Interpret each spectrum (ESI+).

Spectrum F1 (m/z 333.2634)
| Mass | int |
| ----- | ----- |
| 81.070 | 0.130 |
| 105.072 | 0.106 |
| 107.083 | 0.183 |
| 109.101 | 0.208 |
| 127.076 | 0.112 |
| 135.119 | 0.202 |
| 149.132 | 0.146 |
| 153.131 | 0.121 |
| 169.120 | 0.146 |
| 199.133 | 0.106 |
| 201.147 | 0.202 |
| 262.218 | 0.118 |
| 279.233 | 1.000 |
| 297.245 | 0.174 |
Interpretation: Likely formula C18H36O5 ([M+H]+, ion C18H37O5+). Likely class: Fatty Acyls. Estimated probability 0.94. Retention time: 285 s.
Peaks: 279.233 C18H31O2+ (loss of 3 H2O); 201.147 C11H21O3+ (loss of C7H16O2); 149.132 C11H17+ (loss of C7H20O5); 109.101 C8H13+; 81.070 C6H9+
Candidates for C18H36O5 [M+H]+, with the chance of each: Isophloionolic acid, O=C(O)CCCCCCCC(O)C(O)CCCCCCCCO: 12%; 9,10,13-trihydroxystearic acid, CCCCCC(O)CCC(O)C(O)CCCCCCCC(=O)O: 8%; 9,10,14-trihydroxyoctadecanoic acid, CCCCC(O)CCCC(O)C(O)CCCCCCCC(=O)O: 3%; not listed: 77%

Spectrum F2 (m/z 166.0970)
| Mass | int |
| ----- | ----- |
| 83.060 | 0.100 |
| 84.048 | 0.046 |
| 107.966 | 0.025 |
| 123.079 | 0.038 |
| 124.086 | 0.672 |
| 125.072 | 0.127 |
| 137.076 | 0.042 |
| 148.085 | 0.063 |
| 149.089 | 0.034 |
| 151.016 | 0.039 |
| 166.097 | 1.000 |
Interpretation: Likely formula C8H11N3O ([M+H]+, ion C8H12N3O+). Likely class: Organonitrogen compounds. Estimated probability 0.96. Retention time: 594 s.
Peaks: 166.097 C8H12N3O+ (precursor); 125.072 C6H9N2O+ (loss of C2H3N); 124.086 C6H10N3+ (loss of C2H2O); 83.060 C4H7N2+ (loss of C4H5NO)
Candidates for C8H11N3O [M+H]+, with the chance of each: N-(4,6-dimethylpyrimidin-2-yl)acetamide, CC(=O)Nc1nc(C)cc(C)n1: 5%; N-(2,5-dimethylpyrimidin-4-yl)acetamide, CC(=O)Nc1nc(C)ncc1C (in silico): 5%; not listed: 90%

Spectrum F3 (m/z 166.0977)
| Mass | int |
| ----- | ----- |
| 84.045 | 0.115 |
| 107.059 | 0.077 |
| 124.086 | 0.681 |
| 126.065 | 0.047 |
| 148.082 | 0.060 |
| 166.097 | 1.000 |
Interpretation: Likely formula C8H11N3O ([M+H]+, ion C8H12N3O+). Estimated probability 0.92. Retention time: 524 s.
Peaks: 166.097 C8H12N3O+ (precursor); 126.065 C5H8N3O+ (loss of C3H4); 124.086 C6H10N3+ (loss of C2H2O)
Candidates for C8H11N3O [M+H]+, with the chance of each: CC(=O)Nc1ccc(C)c(N)n1 (in silico): 10%; CC(=O)Nc1cc(C)cc(N)n1 (in silico): 4%; CC(=O)Nc1nc(N)ccc1C (in silico): 4%; not listed: 82%

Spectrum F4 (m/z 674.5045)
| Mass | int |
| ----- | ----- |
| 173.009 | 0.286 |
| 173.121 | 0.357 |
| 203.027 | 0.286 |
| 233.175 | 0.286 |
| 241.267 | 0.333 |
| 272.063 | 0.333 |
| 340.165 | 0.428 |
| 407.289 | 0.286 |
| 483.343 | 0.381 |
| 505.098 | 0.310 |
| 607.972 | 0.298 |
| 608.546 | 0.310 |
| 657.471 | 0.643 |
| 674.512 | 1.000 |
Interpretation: No confident match or formula. Retention time: 315 s.

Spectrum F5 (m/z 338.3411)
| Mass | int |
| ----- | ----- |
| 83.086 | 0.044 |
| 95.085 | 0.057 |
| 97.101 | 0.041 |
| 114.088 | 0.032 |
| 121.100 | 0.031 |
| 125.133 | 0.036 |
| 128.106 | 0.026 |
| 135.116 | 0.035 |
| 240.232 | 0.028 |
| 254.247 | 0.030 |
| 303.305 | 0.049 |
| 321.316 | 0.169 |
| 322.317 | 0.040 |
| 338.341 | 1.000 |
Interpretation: Likely formula C22H43NO ([M+H]+, ion C22H44NO+). Likely class: Fatty Acyls. Estimated probability 0.96. Retention time: 502 s.
Peaks: 338.341 C22H44NO+ (precursor); 321.316 C22H41O+ (loss of NH3); 303.305 C22H39+ (loss of H2O + NH3); 254.247 C16H32NO+ (loss of C6H12); 240.232 C15H30NO+ (loss of C7H14); 135.116 C10H15+; 128.106 C7H14NO+; 125.133 C9H17+; 121.100 C9H13+; 97.101 C7H13+; 95.085 C7H11+; 83.086 C6H11+

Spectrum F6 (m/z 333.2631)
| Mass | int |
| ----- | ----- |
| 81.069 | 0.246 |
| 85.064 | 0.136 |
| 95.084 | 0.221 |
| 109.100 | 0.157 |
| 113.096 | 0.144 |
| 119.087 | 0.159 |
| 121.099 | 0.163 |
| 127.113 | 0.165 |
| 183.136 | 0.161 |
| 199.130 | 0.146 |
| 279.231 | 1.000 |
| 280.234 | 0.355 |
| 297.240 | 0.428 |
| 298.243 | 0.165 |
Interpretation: Likely formula C18H36O5 ([M+H]+, ion C18H37O5+). Likely class: Fatty Acyls. Estimated probability 0.95. Retention time: 286 s.
Peaks: 297.240 C18H33O3+ (loss of 2 H2O); 279.231 C18H31O2+ (loss of 3 H2O); 113.096 C7H13O+; 109.100 C8H13+; 95.084 C7H11+; 85.064 C5H9O+; 81.069 C6H9+
Candidates for C18H36O5 [M+H]+, with the chance of each: 10,11,12-trihydroxyoctadecanoic acid, CCCCCCC(O)C(O)C(O)CCCCCCCCC(=O)O: 9%; 9,11,12-trihydroxyoctadecanoic acid, CCCCCCC(O)C(O)CC(O)CCCCCCCC(=O)O: 4%; 9,10,12-trihydroxyoctadecanoic acid, CCCCCCC(O)CC(O)C(O)CCCCCCCC(=O)O: 4%; Isophloionolic acid, O=C(O)CCCCCCCC(O)C(O)CCCCCCCCO: 3%; not listed: 80%

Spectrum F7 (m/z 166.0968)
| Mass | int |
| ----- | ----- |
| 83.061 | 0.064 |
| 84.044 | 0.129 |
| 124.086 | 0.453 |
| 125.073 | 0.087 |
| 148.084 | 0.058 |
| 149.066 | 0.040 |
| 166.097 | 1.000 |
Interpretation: Likely formula C8H11N3O ([M+H]+, ion C8H12N3O+). Likely class: Organonitrogen compounds. Estimated probability 0.95. Retention time: 490 s.
Peaks: 166.097 C8H12N3O+ (precursor); 124.086 C6H10N3+ (loss of C2H2O); 84.044 C4H6NO+ (loss of C4H6N2); 83.061 C4H7N2+ (loss of C4H5NO)
Candidates for C8H11N3O [M+H]+, with the chance of each: N-(4,6-dimethylpyrimidin-2-yl)acetamide, CC(=O)Nc1nc(C)cc(C)n1: 5%; N-(2,5-dimethylpyrimidin-4-yl)acetamide, CC(=O)Nc1nc(C)ncc1C (in silico): 5%; not listed: 90%

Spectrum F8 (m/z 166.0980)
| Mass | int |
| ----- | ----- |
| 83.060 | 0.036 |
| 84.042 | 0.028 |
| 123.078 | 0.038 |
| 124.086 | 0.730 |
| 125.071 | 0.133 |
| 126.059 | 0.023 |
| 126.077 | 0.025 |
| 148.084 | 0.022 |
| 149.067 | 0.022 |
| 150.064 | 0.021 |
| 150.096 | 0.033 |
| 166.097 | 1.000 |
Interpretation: Likely formula C8H11N3O ([M+H]+, ion C8H12N3O+). Likely class: Organonitrogen compounds. Estimated probability 0.97. Retention time: 559 s.
Peaks: 166.097 C8H12N3O+ (precursor); 125.071 C6H9N2O+ (loss of C2H3N); 124.086 C6H10N3+ (loss of C2H2O); 83.060 C4H7N2+ (loss of C4H5NO)
Candidates for C8H11N3O [M+H]+, with the chance of each: N-(4,6-dimethylpyrimidin-2-yl)acetamide, CC(=O)Nc1nc(C)cc(C)n1: 5%; N-(2,5-dimethylpyrimidin-4-yl)acetamide, CC(=O)Nc1nc(C)ncc1C (in silico): 5%; not listed: 90%

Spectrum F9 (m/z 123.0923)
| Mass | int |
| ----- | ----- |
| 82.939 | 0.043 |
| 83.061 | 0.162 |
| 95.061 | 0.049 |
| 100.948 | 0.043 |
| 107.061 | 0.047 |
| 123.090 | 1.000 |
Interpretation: Likely formula C7H10N2 ([M+H]+, ion C7H11N2+). Estimated probability 0.91. Retention time: 627 s.
Peaks: 123.090 C7H11N2+ (precursor); 95.061 C5H7N2+ (loss of C2H4); 83.061 C4H7N2+ (loss of C3H4)

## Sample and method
Acquired on: maXis
Study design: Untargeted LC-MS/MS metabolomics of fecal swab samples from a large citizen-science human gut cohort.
Run type: blank
Data set: AmericanGut3K dataset
